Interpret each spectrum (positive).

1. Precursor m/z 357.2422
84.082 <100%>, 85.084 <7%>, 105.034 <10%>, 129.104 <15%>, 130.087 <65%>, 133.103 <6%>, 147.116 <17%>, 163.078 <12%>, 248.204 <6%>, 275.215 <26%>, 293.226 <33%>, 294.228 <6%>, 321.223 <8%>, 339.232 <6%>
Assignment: Likely formula C18H32N2O5 ([M+H]+, ion C18H33N2O5+). Elutes at 4.3 min.
Peak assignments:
- m/z 275.215 C17H27N2O+ (CH6O4 lost)
- m/z 147.116 C11H15+
- m/z 130.087 C6H12NO2+
- m/z 129.104 C6H13N2O+
- m/z 105.034 C7H5O+
- m/z 84.082 C5H10N+

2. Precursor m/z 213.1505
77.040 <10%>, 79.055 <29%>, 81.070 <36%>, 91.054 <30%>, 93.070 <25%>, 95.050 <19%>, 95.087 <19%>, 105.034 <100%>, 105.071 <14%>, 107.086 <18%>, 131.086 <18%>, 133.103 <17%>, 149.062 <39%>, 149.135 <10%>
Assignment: Composition C12H21O3+; not identified further. Elutes at 4.7 min.
Peak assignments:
- m/z 133.103 C10H13+ (C2H8O3 lost)
- m/z 131.086 C10H11+ (C2H10O3 lost)
- m/z 107.086 C8H11+
- m/z 105.071 C8H9+
- m/z 105.034 C7H5O+
- m/z 95.087 C7H11+
- m/z 95.050 C6H7O+
- m/z 93.070 C7H9+
- m/z 91.054 C7H7+
- m/z 81.070 C6H9+
- m/z 79.055 C6H7+
- m/z 77.040 C6H5+

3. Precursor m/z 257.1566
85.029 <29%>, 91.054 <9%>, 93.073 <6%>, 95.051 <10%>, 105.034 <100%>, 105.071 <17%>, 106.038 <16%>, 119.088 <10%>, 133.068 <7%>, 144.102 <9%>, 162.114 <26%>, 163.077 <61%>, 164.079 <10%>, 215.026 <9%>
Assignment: Composition C17H21O2+; not identified further. Elutes at 4.7 min.
Peak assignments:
- m/z 163.077 C10H11O2+ (C7H10 lost)
- m/z 105.071 C8H9+
- m/z 105.034 C7H5O+
- m/z 95.051 C6H7O+
- m/z 91.054 C7H7+
- m/z 85.029 C4H5O2+

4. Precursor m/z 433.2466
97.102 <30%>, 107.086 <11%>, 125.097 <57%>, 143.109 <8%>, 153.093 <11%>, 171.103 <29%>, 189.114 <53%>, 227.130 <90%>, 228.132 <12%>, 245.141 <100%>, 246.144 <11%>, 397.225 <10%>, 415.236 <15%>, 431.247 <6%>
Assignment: Ion formula probably C21H37O9+. Elutes at 4.8 min.
Peak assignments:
- m/z 415.236 C21H35O8+ (H2O lost)
- m/z 397.225 C21H33O7+ (2 H2O lost)
- m/z 245.141 C12H21O5+
- m/z 227.130 C12H19O4+
- m/z 189.114 C9H17O4+
- m/z 171.103 C9H15O3+
- m/z 153.093 C9H13O2+
- m/z 125.097 C8H13O+
- m/z 107.086 C8H11+
- m/z 97.102 C7H13+

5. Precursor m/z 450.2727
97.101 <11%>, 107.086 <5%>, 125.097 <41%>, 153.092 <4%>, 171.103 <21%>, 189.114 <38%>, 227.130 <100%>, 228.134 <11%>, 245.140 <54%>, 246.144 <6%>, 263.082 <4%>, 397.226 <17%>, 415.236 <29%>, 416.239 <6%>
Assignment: Ion formula probably C21H40NO9+. Elutes at 4.9 min.
Peak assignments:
- m/z 415.236 C21H35O8+ (H2O + NH3 lost)
- m/z 397.226 C21H33O7+ (2 H2O + NH3 lost)
- m/z 245.140 C12H21O5+
- m/z 227.130 C12H19O4+
- m/z 189.114 C9H17O4+
- m/z 171.103 C9H15O3+
- m/z 153.092 C9H13O2+
- m/z 125.097 C8H13O+
- m/z 107.086 C8H11+
- m/z 97.101 C7H13+

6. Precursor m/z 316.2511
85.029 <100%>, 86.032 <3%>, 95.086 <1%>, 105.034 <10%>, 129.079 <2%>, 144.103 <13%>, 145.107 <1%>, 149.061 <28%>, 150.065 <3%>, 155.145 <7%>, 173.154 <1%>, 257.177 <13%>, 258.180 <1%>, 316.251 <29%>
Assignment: CAR 10:0, C17H33NO4, [M+H]+; acylcarnitine by its class-specific fragments. Elutes at 5.0 min.
Peak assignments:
- m/z 316.251 C17H34NO4+ (precursor)
- m/z 257.177 C14H25O4+ (C3H9N lost)
- m/z 155.145 C10H19O+
- m/z 149.061 C9H9O2+
- m/z 144.103 C7H14NO2+
- m/z 105.034 C7H5O+
- m/z 85.029 C4H5O2+

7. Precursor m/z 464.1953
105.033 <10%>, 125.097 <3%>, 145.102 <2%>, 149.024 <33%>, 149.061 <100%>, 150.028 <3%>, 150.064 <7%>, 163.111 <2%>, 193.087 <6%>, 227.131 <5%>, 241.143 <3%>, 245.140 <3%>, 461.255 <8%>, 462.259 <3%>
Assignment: Likely formula C23H26O9 ([M+NH4]+, ion C23H30NO9+). Elutes at 5.1 min.
Peak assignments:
- m/z 193.087 C11H13O3+
- m/z 149.061 C9H9O2+
- m/z 149.024 C8H5O3+
- m/z 105.033 C7H5O+

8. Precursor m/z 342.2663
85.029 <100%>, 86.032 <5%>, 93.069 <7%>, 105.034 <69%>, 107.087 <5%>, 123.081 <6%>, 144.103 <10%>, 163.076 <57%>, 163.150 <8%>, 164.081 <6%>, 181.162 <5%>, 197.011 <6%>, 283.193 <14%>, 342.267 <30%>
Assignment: Fragments are those of a acylcarnitine. Mass fits CAR 12:1, C19H35NO4, as [M+H]+. Elutes at 5.3 min.
Peak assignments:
- m/z 342.267 C19H36NO4+ (precursor)
- m/z 283.193 C16H27O4+ (C3H9N lost)
- m/z 163.076 C10H11O2+
- m/z 144.103 C7H14NO2+
- m/z 123.081 C8H11O+
- m/z 107.087 C8H11+
- m/z 105.034 C7H5O+
- m/z 93.069 C7H9+
- m/z 85.029 C4H5O2+

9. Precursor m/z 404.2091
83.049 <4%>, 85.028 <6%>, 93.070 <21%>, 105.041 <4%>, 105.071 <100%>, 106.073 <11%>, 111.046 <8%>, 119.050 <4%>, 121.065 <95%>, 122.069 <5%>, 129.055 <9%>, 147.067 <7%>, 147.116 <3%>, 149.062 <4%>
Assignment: Composition C22H30NO6+; not identified further. Elutes at 5.3 min.
Peak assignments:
- m/z 147.067 C6H11O4+
- m/z 129.055 C6H9O3+
- m/z 121.065 C8H9O+
- m/z 119.050 C8H7O+
- m/z 111.046 C6H7O2+
- m/z 105.071 C8H9+
- m/z 93.070 C7H9+
- m/z 85.028 C4H5O2+
- m/z 83.049 C5H7O+

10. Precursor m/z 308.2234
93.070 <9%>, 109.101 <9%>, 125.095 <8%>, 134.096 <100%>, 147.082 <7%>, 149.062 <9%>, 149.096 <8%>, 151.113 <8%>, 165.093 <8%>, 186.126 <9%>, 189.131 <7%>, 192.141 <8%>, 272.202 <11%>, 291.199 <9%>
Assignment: Ion formula probably C18H30NO3+. Elutes at 5.6 min.
Peak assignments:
- m/z 291.199 C18H27O3+ (NH3 lost)
- m/z 272.202 C18H26NO+ (2 H2O lost)
- m/z 165.093 C10H13O2+
- m/z 151.113 C10H15O+
- m/z 149.096 C10H13O+
- m/z 147.082 C10H11O+
- m/z 134.096 C9H12N+
- m/z 125.095 C8H13O+
- m/z 109.101 C8H13+
- m/z 93.070 C7H9+

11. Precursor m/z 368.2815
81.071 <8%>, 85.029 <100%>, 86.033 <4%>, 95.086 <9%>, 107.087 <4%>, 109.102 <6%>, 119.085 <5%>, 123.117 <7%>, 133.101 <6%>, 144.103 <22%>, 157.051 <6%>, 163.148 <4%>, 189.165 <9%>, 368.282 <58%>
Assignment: CAR 14:2, C21H37NO4, [M+H]+; acylcarnitine by its class-specific fragments. Elutes at 5.6 min.
Peak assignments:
- m/z 368.282 C21H38NO4+ (precursor)
- m/z 189.165 C14H21+
- m/z 163.148 C12H19+
- m/z 157.051 C7H9O4+
- m/z 144.103 C7H14NO2+
- m/z 133.101 C10H13+
- m/z 123.117 C9H15+
- m/z 119.085 C9H11+
- m/z 109.102 C8H13+
- m/z 107.087 C8H11+
- m/z 95.086 C7H11+
- m/z 85.029 C4H5O2+
- m/z 81.071 C6H9+

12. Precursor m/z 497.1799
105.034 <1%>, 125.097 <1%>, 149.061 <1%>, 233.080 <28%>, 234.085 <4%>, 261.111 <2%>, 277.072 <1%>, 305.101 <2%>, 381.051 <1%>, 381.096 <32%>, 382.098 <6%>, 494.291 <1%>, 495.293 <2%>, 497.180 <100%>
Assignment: Likely formula C25H30O9 ([M+Na]+, ion C25H30NaO9+). Elutes at 5.7 min.
Peak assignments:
- m/z 497.180 C25H30NaO9+ (precursor)
- m/z 381.096 C19H18NaO7+
- m/z 277.072 C14H13O6+
- m/z 105.034 C7H5O+

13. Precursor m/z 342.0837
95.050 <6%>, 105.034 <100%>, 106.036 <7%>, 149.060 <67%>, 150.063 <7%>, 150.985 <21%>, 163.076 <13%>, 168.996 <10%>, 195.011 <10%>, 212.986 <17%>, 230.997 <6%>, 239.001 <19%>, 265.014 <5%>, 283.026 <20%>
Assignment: Unassigned. Elutes at 6.0 min.

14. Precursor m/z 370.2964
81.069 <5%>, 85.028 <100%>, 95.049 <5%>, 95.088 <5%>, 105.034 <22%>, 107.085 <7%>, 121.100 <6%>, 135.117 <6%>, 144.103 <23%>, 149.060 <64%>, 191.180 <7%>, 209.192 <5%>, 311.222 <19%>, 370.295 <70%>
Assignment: CAR 14:1, C21H39NO4, [M+H]+; acylcarnitine by its class-specific fragments. Elutes at 6.0 min.
Peak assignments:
- m/z 370.295 C21H40NO4+ (precursor)
- m/z 311.222 C18H31O4+ (C3H9N lost)
- m/z 209.192 C14H25O+
- m/z 191.180 C14H23+
- m/z 149.060 C9H9O2+
- m/z 144.103 C7H14NO2+
- m/z 135.117 C10H15+
- m/z 107.085 C8H11+
- m/z 105.034 C7H5O+
- m/z 95.049 C6H7O+
- m/z 85.028 C4H5O2+
- m/z 81.069 C6H9+

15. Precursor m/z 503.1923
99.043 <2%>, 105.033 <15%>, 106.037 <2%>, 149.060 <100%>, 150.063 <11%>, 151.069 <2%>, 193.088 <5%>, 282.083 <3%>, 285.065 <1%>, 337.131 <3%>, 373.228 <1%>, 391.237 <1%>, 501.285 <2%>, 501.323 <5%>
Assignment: Likely formula C26H30O10 ([M+H]+, ion C26H31O10+). Elutes at 6.2 min.
Candidates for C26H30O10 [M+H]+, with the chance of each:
- O=C(CCC(=O)OCCOCCOC(=O)c1ccccc1)OCCOCCOC(=O)c1ccccc1 (in silico) (22%)
- other (78%)
Peak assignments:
- m/z 193.088 C11H13O3+
- m/z 149.060 C9H9O2+
- m/z 105.033 C7H5O+

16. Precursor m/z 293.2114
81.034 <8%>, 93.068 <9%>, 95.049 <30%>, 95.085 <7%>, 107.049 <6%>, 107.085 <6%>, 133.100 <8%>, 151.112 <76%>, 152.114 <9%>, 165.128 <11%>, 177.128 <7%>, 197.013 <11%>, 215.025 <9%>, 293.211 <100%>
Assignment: Composition C18H29O3+; not identified further. Elutes at 6.3 min.
Peak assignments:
- m/z 293.211 C18H29O3+ (precursor)
- m/z 177.128 C12H17O+
- m/z 165.128 C11H17O+
- m/z 151.112 C10H15O+
- m/z 133.100 C10H13+
- m/z 107.085 C8H11+
- m/z 107.049 C7H7O+
- m/z 95.085 C7H11+
- m/z 95.049 C6H7O+
- m/z 81.034 C5H5O+

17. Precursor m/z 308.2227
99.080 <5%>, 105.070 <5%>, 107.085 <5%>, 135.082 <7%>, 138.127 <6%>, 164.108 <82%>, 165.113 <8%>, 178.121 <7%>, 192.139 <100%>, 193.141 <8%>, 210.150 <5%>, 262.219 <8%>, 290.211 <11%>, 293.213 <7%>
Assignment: Composition C18H30NO3+; not identified further. Elutes at 6.3 min.
Peak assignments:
- m/z 290.211 C18H28NO2+ (H2O lost)
- m/z 262.219 C17H28NO+ (CH2O2 lost)
- m/z 210.150 C12H20NO2+ (C6H10O lost)
- m/z 192.139 C12H18NO+
- m/z 164.108 C10H14NO+
- m/z 138.127 C9H16N+
- m/z 135.082 C9H11O+
- m/z 107.085 C8H11+
- m/z 105.070 C8H9+
- m/z 99.080 C6H11O+

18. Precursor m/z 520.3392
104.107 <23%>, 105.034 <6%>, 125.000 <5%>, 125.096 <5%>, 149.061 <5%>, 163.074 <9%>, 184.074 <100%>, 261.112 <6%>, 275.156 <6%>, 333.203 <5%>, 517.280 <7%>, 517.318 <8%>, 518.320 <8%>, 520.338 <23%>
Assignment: lysophosphatidylcholine; LPC 18:2; C26H50NO7P; [M+H]+. Elutes at 6.3 min.
Peak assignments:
- m/z 520.338 C26H51NO7P+ (precursor)
- m/z 184.074 C5H15NO4P+
- m/z 163.074 C10H11O2+
- m/z 149.061 C9H9O2+
- m/z 125.096 C8H13O+
- m/z 125.000 C2H6O4P+
- m/z 105.034 C7H5O+
- m/z 104.107 C5H14NO+

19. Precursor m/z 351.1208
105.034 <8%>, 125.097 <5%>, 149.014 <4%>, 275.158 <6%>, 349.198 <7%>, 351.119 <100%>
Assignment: No confident match or formula. Elutes at 6.4 min.

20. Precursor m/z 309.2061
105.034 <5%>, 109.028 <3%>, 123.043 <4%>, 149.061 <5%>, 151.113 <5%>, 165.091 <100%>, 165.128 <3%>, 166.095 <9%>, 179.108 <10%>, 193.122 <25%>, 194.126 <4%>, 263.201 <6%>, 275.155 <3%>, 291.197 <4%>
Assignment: Composition C18H29O4+; not identified further. Elutes at 6.4 min.
Peak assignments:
- m/z 263.201 C17H27O2+ (CH2O2 lost)
- m/z 193.122 C12H17O2+
- m/z 179.108 C11H15O2+
- m/z 165.091 C10H13O2+
- m/z 151.113 C10H15O+
- m/z 149.061 C9H9O2+
- m/z 123.043 C7H7O2+
- m/z 105.034 C7H5O+

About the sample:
Organism or sample type: Homo sapiens
Acquired on: maXis
Study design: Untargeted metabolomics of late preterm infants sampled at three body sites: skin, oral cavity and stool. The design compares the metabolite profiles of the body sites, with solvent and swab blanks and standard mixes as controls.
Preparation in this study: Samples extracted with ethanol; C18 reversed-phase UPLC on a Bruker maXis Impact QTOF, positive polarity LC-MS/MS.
Method: C18 RP-UPLC maXis Impact positive mode
Clinical group: healthy late preterm infant
Material: feces
